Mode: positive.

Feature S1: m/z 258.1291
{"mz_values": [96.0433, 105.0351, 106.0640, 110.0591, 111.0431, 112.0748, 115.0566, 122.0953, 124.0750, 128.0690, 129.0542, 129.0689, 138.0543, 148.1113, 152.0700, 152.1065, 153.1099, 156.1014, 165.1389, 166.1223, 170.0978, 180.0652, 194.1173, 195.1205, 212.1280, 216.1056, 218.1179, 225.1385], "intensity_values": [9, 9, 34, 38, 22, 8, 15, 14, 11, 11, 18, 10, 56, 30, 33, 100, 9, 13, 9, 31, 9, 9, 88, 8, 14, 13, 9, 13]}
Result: Ion formula C12H20NO5+; adduct and structure open. Elutes at 305 s.
Peak formulas, by exact mass: 96.0433 C5H6NO+; 106.0640 C7H8N+; 110.0591 C6H8NO+; 111.0431 C6H7O2+; 112.0748 C6H10NO+; 122.0953 C8H12N+; 124.0750 C7H10NO+; 128.0690 C6H10NO2+; 129.0542 C6H9O3+; 138.0543 C7H8NO2+; 148.1113 C10H14N+; 152.0700 C8H10NO2+; 152.1065 C9H14NO+; 156.1014 C8H14NO2+; 166.1223 C10H16NO+ (loss of C2H4O4); 180.0652 C9H10NO3+ (loss of C3H10O2); 194.1173 C11H16NO2+ (loss of CH2O2 + H2O); 212.1280 C11H18NO3+ (loss of CH2O2)

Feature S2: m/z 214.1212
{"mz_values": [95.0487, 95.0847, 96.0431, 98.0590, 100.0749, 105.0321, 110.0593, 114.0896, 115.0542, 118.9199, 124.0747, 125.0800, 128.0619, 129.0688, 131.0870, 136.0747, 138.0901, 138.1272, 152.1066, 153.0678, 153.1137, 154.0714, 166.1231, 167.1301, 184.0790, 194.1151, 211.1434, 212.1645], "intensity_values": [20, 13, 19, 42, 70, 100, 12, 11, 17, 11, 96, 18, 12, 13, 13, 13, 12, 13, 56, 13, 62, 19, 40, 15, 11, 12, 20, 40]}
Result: Ion formula C14H16NO+; adduct and structure open. Elutes at 396 s.
Peak formulas, by exact mass: 95.0487 C6H7O+; 95.0847 C7H11+; 96.0431 C5H6NO+; 98.0590 C5H8NO+; 100.0749 C5H10NO+; 105.0321 C7H5O+; 110.0593 C6H8NO+; 114.0896 C6H12NO+; 115.0542 C9H7+ (loss of C5H9NO); 124.0747 C7H10NO+ (loss of C7H6); 136.0747 C8H10NO+ (loss of C6H6); 138.0901 C8H12NO+ (loss of C6H4); 153.0678 C12H9+ (loss of C2H7NO)

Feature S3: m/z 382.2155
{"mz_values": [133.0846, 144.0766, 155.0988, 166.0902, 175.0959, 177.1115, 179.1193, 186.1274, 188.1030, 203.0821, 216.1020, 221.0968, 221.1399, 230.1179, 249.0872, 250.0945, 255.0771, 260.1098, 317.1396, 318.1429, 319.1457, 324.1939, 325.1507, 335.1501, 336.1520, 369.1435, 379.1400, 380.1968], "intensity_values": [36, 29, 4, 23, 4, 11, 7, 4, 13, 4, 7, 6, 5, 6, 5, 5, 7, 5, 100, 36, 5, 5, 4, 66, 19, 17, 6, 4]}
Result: Unknown. Elutes at 324 s.

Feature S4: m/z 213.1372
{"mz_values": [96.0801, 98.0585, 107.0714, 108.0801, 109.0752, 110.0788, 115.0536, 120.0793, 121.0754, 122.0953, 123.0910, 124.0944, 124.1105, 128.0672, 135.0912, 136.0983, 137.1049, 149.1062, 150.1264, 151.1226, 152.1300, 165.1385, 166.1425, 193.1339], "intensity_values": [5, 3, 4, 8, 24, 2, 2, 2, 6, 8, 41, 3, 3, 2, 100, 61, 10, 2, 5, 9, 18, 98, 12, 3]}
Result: Tentative composition C14H17N2+. Elutes at 261 s.
Peak formulas, by exact mass: 96.0801 C6H10N+; 108.0801 C7H10N+; 109.0752 C6H9N2+; 121.0754 C7H9N2+ (loss of C7H8); 122.0953 C8H12N+ (loss of C6H5N); 123.0910 C7H11N2+ (loss of C7H6); 135.0912 C8H11N2+ (loss of C6H6); 137.1049 C8H13N2+ (loss of C6H4)

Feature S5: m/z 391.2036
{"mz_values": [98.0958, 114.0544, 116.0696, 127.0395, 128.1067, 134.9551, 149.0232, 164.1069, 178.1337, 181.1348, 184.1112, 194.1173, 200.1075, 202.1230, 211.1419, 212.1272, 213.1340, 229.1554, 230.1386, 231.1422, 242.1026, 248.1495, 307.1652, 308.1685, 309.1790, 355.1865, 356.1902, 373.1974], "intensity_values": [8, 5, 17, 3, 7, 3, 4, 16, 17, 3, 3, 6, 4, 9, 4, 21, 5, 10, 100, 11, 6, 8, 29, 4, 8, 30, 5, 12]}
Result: C17H31N2O8+; most likely C17H30N2O8 as [M+H]+. No structure assigned. Elutes at 121 s.
Peak formulas, by exact mass: 98.0958 C6H12N+; 114.0544 C5H8NO2+; 116.0696 C5H10NO2+; 128.1067 C7H14NO+; 164.1069 C10H14NO+; 194.1173 C11H16NO2+; 200.1075 C13H14NO+; 202.1230 C13H16NO+; 212.1272 C11H18NO3+; 230.1386 C11H20NO4+; 242.1026 C11H16NO5+; 248.1495 C11H22NO5+; 307.1652 C16H23N2O4+ (loss of CH8O4); 309.1790 C16H25N2O4+ (loss of CH6O4); 355.1865 C17H27N2O6+ (loss of 2 H2O); 373.1974 C17H29N2O7+ (loss of H2O)
Ranked candidates for C17H30N2O8 [M+H]+: CC(C)CC(NCC(=O)C(O)C(O)C(O)CO)C(=O)N1CCCC1C(=O)O (in silico) (17%); CCC(C)C(NCC(=O)C(O)C(O)C(O)CO)C(=O)N1CCCC1C(=O)O (in silico) (3%); other (80%)

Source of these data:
Sample origin: Photorhabdus or Xenorhabdus
Acquired on: impact
Preparation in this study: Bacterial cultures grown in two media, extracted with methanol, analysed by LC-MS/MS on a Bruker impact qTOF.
Material: bacterial culture extract
Method: Bruker impact qTOF LC-MS/MS
Extract: methanol
Dataset: PhotoXeno Thai screen
